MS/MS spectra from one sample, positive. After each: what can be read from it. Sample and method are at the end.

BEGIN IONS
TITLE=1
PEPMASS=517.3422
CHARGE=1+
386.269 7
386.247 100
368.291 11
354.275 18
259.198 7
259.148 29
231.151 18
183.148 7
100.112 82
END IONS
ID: C25H49N4O5S+; most likely C25H48N4O5S as [M+H]+. No structure assigned. Likely class: Carboxylic acids and derivatives. RT = 50 s.
Structure candidates for C25H48N4O5S [M+H]+, most likely first: CNC(CC(C)C)C(=O)NC(CCSC)C(=O)N(C)C(CC(C)C)C(=O)NC(CC(C)C)C(=O)O: 21% | something else: 79%
Peak assignments: 100.112 = C6H14N+ | 354.275 = C19H36N3O3+ | 368.291 = C20H38N3O3+ | 386.247 = C19H36N3O3S+ | 386.269 = C24H36NO3+

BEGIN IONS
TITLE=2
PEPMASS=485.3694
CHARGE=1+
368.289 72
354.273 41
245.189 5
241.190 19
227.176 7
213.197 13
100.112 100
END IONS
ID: C25H49N4O5+; most likely C25H48N4O5 as [M+H]+. No structure assigned. RT = 48 s.
Structure candidates for C25H48N4O5 [M+H]+, most likely first: CNC(CC(C)C)C(=O)NC(C(=O)N(C)C(CC(C)C)C(=O)NC(CC(C)C)C(=O)O)C(C)C: 10% | CCC(C)C(NC(=O)C(NC(=O)C(NC(=O)C(NC)C(C)CC)C(C)CC)C(C)CC)C(=O)O: 9% | something else: 81%
Peak assignments: 100.112 = C6H14N+ | 213.197 = C12H25N2O+ | 227.176 = C12H23N2O2+ | 241.190 = C13H25N2O2+ | 245.189 = C17H25O+

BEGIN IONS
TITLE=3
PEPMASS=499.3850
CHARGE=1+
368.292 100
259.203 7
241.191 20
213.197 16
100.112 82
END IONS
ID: C26H51N4O5+; most likely C26H50N4O5 as [M+H]+. No structure assigned. RT = 58 s.
Structure candidates for C26H50N4O5 [M+H]+, most likely first: CNC(CC(C)C)C(=O)NC(CC(C)C)C(=O)N(C)C(CC(C)C)C(=O)NC(CC(C)C)C(=O)O: 45% | CC(C)CC(N)C(=O)N(C)C(CC(C)C)C(=O)NC(CC(C)C)C(=O)N(C)C(CC(C)C)C(=O)O: 3% | something else: 52%
Peak assignments: 100.112 = C6H14N+ | 241.191 = C13H25N2O2+

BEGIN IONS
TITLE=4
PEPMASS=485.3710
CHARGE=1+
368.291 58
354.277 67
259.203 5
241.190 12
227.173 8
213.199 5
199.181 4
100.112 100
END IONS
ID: C25H49N4O5+; most likely C25H48N4O5 as [M+H]+. No structure assigned. RT = 42 s.
Structure candidates for C25H48N4O5 [M+H]+, most likely first: CNC(CC(C)C)C(=O)NC(C(=O)N(C)C(CC(C)C)C(=O)NC(CC(C)C)C(=O)O)C(C)C: 10% | CCC(C)C(NC(=O)C(NC(=O)C(NC(=O)C(NC)C(C)CC)C(C)CC)C(C)CC)C(=O)O: 9% | something else: 81%
Peak assignments: 100.112 = C6H14N+ | 199.181 = C11H23N2O+ | 368.291 = C20H38N3O3+

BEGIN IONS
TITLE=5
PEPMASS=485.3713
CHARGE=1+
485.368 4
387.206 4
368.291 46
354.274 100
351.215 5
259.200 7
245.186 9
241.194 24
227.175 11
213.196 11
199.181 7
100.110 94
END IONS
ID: C25H49N4O5+; most likely C25H48N4O5 as [M+H]+. No structure assigned. RT = 51 s.
Structure candidates for C25H48N4O5 [M+H]+, most likely first: CNC(CC(C)C)C(=O)NC(C(=O)N(C)C(CC(C)C)C(=O)NC(CC(C)C)C(=O)O)C(C)C: 10% | CCC(C)C(NC(=O)C(NC(=O)C(NC(=O)C(NC)C(C)CC)C(C)CC)C(C)CC)C(=O)O: 9% | something else: 81%
Peak assignments: 199.181 = C11H23N2O+ | 213.196 = C12H25N2O+ | 227.175 = C12H23N2O2+ | 241.194 = C18H25+ | 245.186 = C12H25N2O3+ | 354.274 = C19H36N3O3+ | 368.291 = C20H38N3O3+ | 485.368 = C25H49N4O5+ (precursor)

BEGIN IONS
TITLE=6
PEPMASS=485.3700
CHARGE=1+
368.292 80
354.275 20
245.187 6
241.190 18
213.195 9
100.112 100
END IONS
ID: C25H49N4O5+; most likely C25H48N4O5 as [M+H]+. No structure assigned. RT = 46 s.
Structure candidates for C25H48N4O5 [M+H]+, most likely first: CNC(CC(C)C)C(=O)NC(C(=O)N(C)C(CC(C)C)C(=O)NC(CC(C)C)C(=O)O)C(C)C: 10% | CCC(C)C(NC(=O)C(NC(=O)C(NC(=O)C(NC)C(C)CC)C(C)CC)C(C)CC)C(=O)O: 9% | something else: 81%
Peak assignments: 100.112 = C6H14N+ | 241.190 = C13H25N2O2+ | 245.187 = C12H25N2O3+ | 354.275 = C19H36N3O3+ | 368.292 = C20H38N3O3+

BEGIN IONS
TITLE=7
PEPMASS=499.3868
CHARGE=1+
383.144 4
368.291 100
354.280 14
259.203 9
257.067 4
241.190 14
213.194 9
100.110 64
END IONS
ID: C26H51N4O5+; most likely C26H50N4O5 as [M+H]+. No structure assigned. Likely class: Carboxylic acids and derivatives. RT = 51 s.
Structure candidates for C26H50N4O5 [M+H]+, most likely first: CNC(CC(C)C)C(=O)NC(CC(C)C)C(=O)N(C)C(CC(C)C)C(=O)NC(CC(C)C)C(=O)O: 45% | CC(C)CC(N)C(=O)N(C)C(CC(C)C)C(=O)NC(CC(C)C)C(=O)N(C)C(CC(C)C)C(=O)O: 3% | something else: 52%
Peak assignments: 354.280 = C24H36NO+ | 368.291 = C20H38N3O3+

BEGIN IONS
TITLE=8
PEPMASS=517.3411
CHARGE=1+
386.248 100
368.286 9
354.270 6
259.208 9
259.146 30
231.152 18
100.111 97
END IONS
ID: C25H49N4O5S+; most likely C25H48N4O5S as [M+H]+. No structure assigned. Likely class: Carboxylic acids and derivatives. RT = 47 s.
Structure candidates for C25H48N4O5S [M+H]+, most likely first: CNC(CC(C)C)C(=O)NC(CCSC)C(=O)N(C)C(CC(C)C)C(=O)NC(CC(C)C)C(=O)O: 21% | something else: 79%
Peak assignments: 231.152 = C11H23N2OS+ | 259.146 = C12H23N2O2S+ | 386.248 = C19H36N3O3S+

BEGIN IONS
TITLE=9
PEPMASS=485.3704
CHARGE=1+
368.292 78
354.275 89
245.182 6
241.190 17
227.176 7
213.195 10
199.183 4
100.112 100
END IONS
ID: C25H49N4O5+; most likely C25H48N4O5 as [M+H]+. No structure assigned. RT = 49 s.
Structure candidates for C25H48N4O5 [M+H]+, most likely first: CNC(CC(C)C)C(=O)NC(C(=O)N(C)C(CC(C)C)C(=O)NC(CC(C)C)C(=O)O)C(C)C: 10% | CCC(C)C(NC(=O)C(NC(=O)C(NC(=O)C(NC)C(C)CC)C(C)CC)C(C)CC)C(=O)O: 9% | something else: 81%
Peak assignments: 100.112 = C6H14N+ | 227.176 = C12H23N2O2+ | 241.190 = C13H25N2O2+ | 354.275 = C19H36N3O3+ | 368.292 = C20H38N3O3+

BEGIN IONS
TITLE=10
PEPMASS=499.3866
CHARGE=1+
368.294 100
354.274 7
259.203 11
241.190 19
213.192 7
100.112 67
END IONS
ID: C26H51N4O5+; most likely C26H50N4O5 as [M+H]+. No structure assigned. Likely class: Carboxylic acids and derivatives. RT = 52 s.
Structure candidates for C26H50N4O5 [M+H]+, most likely first: CNC(CC(C)C)C(=O)NC(CC(C)C)C(=O)N(C)C(CC(C)C)C(=O)NC(CC(C)C)C(=O)O: 45% | CC(C)CC(N)C(=O)N(C)C(CC(C)C)C(=O)NC(CC(C)C)C(=O)N(C)C(CC(C)C)C(=O)O: 3% | something else: 52%
Peak assignments: 100.112 = C6H14N+ | 354.274 = C19H36N3O3+

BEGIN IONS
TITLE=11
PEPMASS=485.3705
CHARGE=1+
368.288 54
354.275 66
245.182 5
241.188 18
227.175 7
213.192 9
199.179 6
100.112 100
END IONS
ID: C25H49N4O5+; most likely C25H48N4O5 as [M+H]+. No structure assigned. RT = 49 s.
Structure candidates for C25H48N4O5 [M+H]+, most likely first: CNC(CC(C)C)C(=O)NC(C(=O)N(C)C(CC(C)C)C(=O)NC(CC(C)C)C(=O)O)C(C)C: 10% | CCC(C)C(NC(=O)C(NC(=O)C(NC(=O)C(NC)C(C)CC)C(C)CC)C(C)CC)C(=O)O: 9% | something else: 81%
Peak assignments: 100.112 = C6H14N+ | 227.175 = C12H23N2O2+ | 354.275 = C19H36N3O3+

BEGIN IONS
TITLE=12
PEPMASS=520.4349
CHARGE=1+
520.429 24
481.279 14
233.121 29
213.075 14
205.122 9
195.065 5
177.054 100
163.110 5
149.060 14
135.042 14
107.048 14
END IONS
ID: C32H58NO4+; most likely C32H54O4 as [M+NH4]+. No structure assigned. RT = 543 s.
Peak assignments: 107.048 = C7H7O+ | 149.060 = C9H9O2+ | 177.054 = C10H9O3+ | 195.065 = C10H11O4+ | 205.122 = C13H17O2+

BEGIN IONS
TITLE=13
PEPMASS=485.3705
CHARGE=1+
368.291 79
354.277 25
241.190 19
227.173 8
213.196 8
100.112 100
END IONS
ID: C25H49N4O5+; most likely C25H48N4O5 as [M+H]+. No structure assigned. RT = 43 s.
Structure candidates for C25H48N4O5 [M+H]+, most likely first: CNC(CC(C)C)C(=O)NC(C(=O)N(C)C(CC(C)C)C(=O)NC(CC(C)C)C(=O)O)C(C)C: 10% | CCC(C)C(NC(=O)C(NC(=O)C(NC(=O)C(NC)C(C)CC)C(C)CC)C(C)CC)C(=O)O: 9% | something else: 81%
Peak assignments: 100.112 = C6H14N+ | 213.196 = C12H25N2O+ | 368.291 = C20H38N3O3+

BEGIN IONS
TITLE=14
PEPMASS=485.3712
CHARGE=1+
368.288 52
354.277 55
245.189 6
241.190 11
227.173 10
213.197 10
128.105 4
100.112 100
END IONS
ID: C25H49N4O5+; most likely C25H48N4O5 as [M+H]+. No structure assigned. RT = 50 s.
Structure candidates for C25H48N4O5 [M+H]+, most likely first: CNC(CC(C)C)C(=O)NC(C(=O)N(C)C(CC(C)C)C(=O)NC(CC(C)C)C(=O)O)C(C)C: 10% | CCC(C)C(NC(=O)C(NC(=O)C(NC(=O)C(NC)C(C)CC)C(C)CC)C(C)CC)C(=O)O: 9% | something else: 81%
Peak assignments: 100.112 = C6H14N+ | 213.197 = C12H25N2O+

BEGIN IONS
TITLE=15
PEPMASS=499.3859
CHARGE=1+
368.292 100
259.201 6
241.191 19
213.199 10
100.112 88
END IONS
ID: C26H51N4O5+; most likely C26H50N4O5 as [M+H]+. No structure assigned. Likely class: Carboxylic acids and derivatives. RT = 59 s.
Structure candidates for C26H50N4O5 [M+H]+, most likely first: CNC(CC(C)C)C(=O)NC(CC(C)C)C(=O)N(C)C(CC(C)C)C(=O)NC(CC(C)C)C(=O)O: 45% | CC(C)CC(N)C(=O)N(C)C(CC(C)C)C(=O)NC(CC(C)C)C(=O)N(C)C(CC(C)C)C(=O)O: 3% | something else: 52%
Peak assignments: 100.112 = C6H14N+ | 241.191 = C13H25N2O2+ | 259.201 = C13H27N2O3+

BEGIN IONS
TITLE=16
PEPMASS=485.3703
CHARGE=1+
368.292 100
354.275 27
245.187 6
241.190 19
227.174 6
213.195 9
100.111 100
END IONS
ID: C25H49N4O5+; most likely C25H48N4O5 as [M+H]+. No structure assigned. RT = 46 s.
Structure candidates for C25H48N4O5 [M+H]+, most likely first: CNC(CC(C)C)C(=O)NC(C(=O)N(C)C(CC(C)C)C(=O)NC(CC(C)C)C(=O)O)C(C)C: 10% | CCC(C)C(NC(=O)C(NC(=O)C(NC(=O)C(NC)C(C)CC)C(C)CC)C(C)CC)C(=O)O: 9% | something else: 81%
Peak assignments: 241.190 = C13H25N2O2+ | 245.187 = C12H25N2O3+ | 354.275 = C19H36N3O3+ | 368.292 = C20H38N3O3+

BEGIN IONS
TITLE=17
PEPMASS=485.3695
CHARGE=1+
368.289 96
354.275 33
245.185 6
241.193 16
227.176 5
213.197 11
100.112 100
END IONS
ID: C25H49N4O5+; most likely C25H48N4O5 as [M+H]+. No structure assigned. RT = 47 s.
Structure candidates for C25H48N4O5 [M+H]+, most likely first: CNC(CC(C)C)C(=O)NC(C(=O)N(C)C(CC(C)C)C(=O)NC(CC(C)C)C(=O)O)C(C)C: 10% | CCC(C)C(NC(=O)C(NC(=O)C(NC(=O)C(NC)C(C)CC)C(C)CC)C(C)CC)C(=O)O: 9% | something else: 81%
Peak assignments: 100.112 = C6H14N+ | 213.197 = C12H25N2O+ | 227.176 = C12H23N2O2+ | 354.275 = C19H36N3O3+

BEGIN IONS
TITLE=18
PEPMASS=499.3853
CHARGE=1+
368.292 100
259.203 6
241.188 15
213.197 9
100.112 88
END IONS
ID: C26H51N4O5+; most likely C26H50N4O5 as [M+H]+. No structure assigned. RT = 60 s.
Structure candidates for C26H50N4O5 [M+H]+, most likely first: CNC(CC(C)C)C(=O)NC(CC(C)C)C(=O)N(C)C(CC(C)C)C(=O)NC(CC(C)C)C(=O)O: 45% | CC(C)CC(N)C(=O)N(C)C(CC(C)C)C(=O)NC(CC(C)C)C(=O)N(C)C(CC(C)C)C(=O)O: 3% | something else: 52%
Peak assignments: 100.112 = C6H14N+ | 213.197 = C12H25N2O+ | 368.292 = C20H38N3O3+

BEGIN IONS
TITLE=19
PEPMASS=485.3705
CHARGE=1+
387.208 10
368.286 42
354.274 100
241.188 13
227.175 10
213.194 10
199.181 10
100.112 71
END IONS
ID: C25H49N4O5+; most likely C25H48N4O5 as [M+H]+. No structure assigned. RT = 53 s.
Structure candidates for C25H48N4O5 [M+H]+, most likely first: CNC(CC(C)C)C(=O)NC(C(=O)N(C)C(CC(C)C)C(=O)NC(CC(C)C)C(=O)O)C(C)C: 10% | CCC(C)C(NC(=O)C(NC(=O)C(NC(=O)C(NC)C(C)CC)C(C)CC)C(C)CC)C(=O)O: 9% | something else: 81%
Peak assignments: 100.112 = C6H14N+ | 199.181 = C11H23N2O+ | 227.175 = C12H23N2O2+ | 354.274 = C19H36N3O3+

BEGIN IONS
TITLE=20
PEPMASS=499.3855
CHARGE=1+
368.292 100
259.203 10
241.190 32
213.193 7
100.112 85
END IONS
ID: C26H51N4O5+; most likely C26H50N4O5 as [M+H]+. No structure assigned. Likely class: Carboxylic acids and derivatives. RT = 54 s.
Structure candidates for C26H50N4O5 [M+H]+, most likely first: CNC(CC(C)C)C(=O)NC(CC(C)C)C(=O)N(C)C(CC(C)C)C(=O)NC(CC(C)C)C(=O)O: 45% | CC(C)CC(N)C(=O)N(C)C(CC(C)C)C(=O)NC(CC(C)C)C(=O)N(C)C(CC(C)C)C(=O)O: 3% | something else: 52%
Peak assignments: 100.112 = C6H14N+ | 241.190 = C13H25N2O2+

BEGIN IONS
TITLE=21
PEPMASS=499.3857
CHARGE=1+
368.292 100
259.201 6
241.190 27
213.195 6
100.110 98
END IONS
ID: C26H51N4O5+; most likely C26H50N4O5 as [M+H]+. No structure assigned. Likely class: Carboxylic acids and derivatives. RT = 62 s.
Structure candidates for C26H50N4O5 [M+H]+, most likely first: CNC(CC(C)C)C(=O)NC(CC(C)C)C(=O)N(C)C(CC(C)C)C(=O)NC(CC(C)C)C(=O)O: 45% | CC(C)CC(N)C(=O)N(C)C(CC(C)C)C(=O)NC(CC(C)C)C(=O)N(C)C(CC(C)C)C(=O)O: 3% | something else: 52%
Peak assignments: 241.190 = C13H25N2O2+ | 259.201 = C13H27N2O3+ | 368.292 = C20H38N3O3+

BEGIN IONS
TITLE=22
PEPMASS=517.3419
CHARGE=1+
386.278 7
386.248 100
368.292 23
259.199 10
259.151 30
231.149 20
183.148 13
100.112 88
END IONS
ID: C25H49N4O5S+; most likely C25H48N4O5S as [M+H]+. No structure assigned. Likely class: Carboxylic acids and derivatives. RT = 46 s.
Structure candidates for C25H48N4O5S [M+H]+, most likely first: CNC(CC(C)C)C(=O)NC(CCSC)C(=O)N(C)C(CC(C)C)C(=O)NC(CC(C)C)C(=O)O: 21% | something else: 79%
Peak assignments: 100.112 = C6H14N+ | 231.149 = C14H19N2O+ | 259.151 = C17H23S+ | 368.292 = C20H38N3O3+ | 386.248 = C19H36N3O3S+

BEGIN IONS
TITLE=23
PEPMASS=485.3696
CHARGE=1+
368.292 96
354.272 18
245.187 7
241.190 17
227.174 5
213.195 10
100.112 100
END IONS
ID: C25H49N4O5+; most likely C25H48N4O5 as [M+H]+. No structure assigned. RT = 44 s.
Structure candidates for C25H48N4O5 [M+H]+, most likely first: CNC(CC(C)C)C(=O)NC(C(=O)N(C)C(CC(C)C)C(=O)NC(CC(C)C)C(=O)O)C(C)C: 10% | CCC(C)C(NC(=O)C(NC(=O)C(NC(=O)C(NC)C(C)CC)C(C)CC)C(C)CC)C(=O)O: 9% | something else: 81%
Peak assignments: 100.112 = C6H14N+ | 241.190 = C13H25N2O2+ | 245.187 = C12H25N2O3+ | 368.292 = C20H38N3O3+

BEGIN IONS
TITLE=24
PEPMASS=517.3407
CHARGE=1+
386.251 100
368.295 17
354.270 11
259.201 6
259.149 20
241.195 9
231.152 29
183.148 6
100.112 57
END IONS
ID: C25H49N4O5S+; most likely C25H48N4O5S as [M+H]+. No structure assigned. Likely class: Carboxylic acids and derivatives. RT = 48 s.
Structure candidates for C25H48N4O5S [M+H]+, most likely first: CNC(CC(C)C)C(=O)NC(CCSC)C(=O)N(C)C(CC(C)C)C(=O)NC(CC(C)C)C(=O)O: 21% | something else: 79%
Peak assignments: 100.112 = C6H14N+ | 231.152 = C11H23N2OS+ | 241.195 = C18H25+ | 259.149 = C20H19+ | 259.201 = C13H27N2O3+ | 386.251 = C24H36NOS+

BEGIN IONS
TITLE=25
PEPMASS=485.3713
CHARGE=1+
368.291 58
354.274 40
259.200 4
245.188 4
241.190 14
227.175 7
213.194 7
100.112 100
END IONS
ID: C25H49N4O5+; most likely C25H48N4O5 as [M+H]+. No structure assigned. RT = 42 s.
Structure candidates for C25H48N4O5 [M+H]+, most likely first: CNC(CC(C)C)C(=O)NC(C(=O)N(C)C(CC(C)C)C(=O)NC(CC(C)C)C(=O)O)C(C)C: 10% | CCC(C)C(NC(=O)C(NC(=O)C(NC(=O)C(NC)C(C)CC)C(C)CC)C(C)CC)C(=O)O: 9% | something else: 81%
Peak assignments: 100.112 = C6H14N+ | 227.175 = C12H23N2O2+ | 354.274 = C19H36N3O3+ | 368.291 = C20H38N3O3+

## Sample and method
Organism: Basidiobolus meristosporus
MS platform: ABSciex TripleTOF 5600
Study design: Extracts of the amphibian gut-symbiotic fungus Basidiobolus meristosporus were fractionated and profiled for metabolites. Samples are mycelium and broth extracts, with 1:1 methanol:water and methanol C18 solid-phase extraction fractions, for ion identity networking.
Preparation in this study: Mycelium and broth extracts in 1:1 MeOH:H2O and MeOH C18 RP-SPE fractions; LC-MS/MS on ABSciex TripleTOF 5600.
This injection: method: ABSciex TripleTOF 5600
Dataset: IIN - Basidiobolus Data for IIN 6-21-2019
Accession: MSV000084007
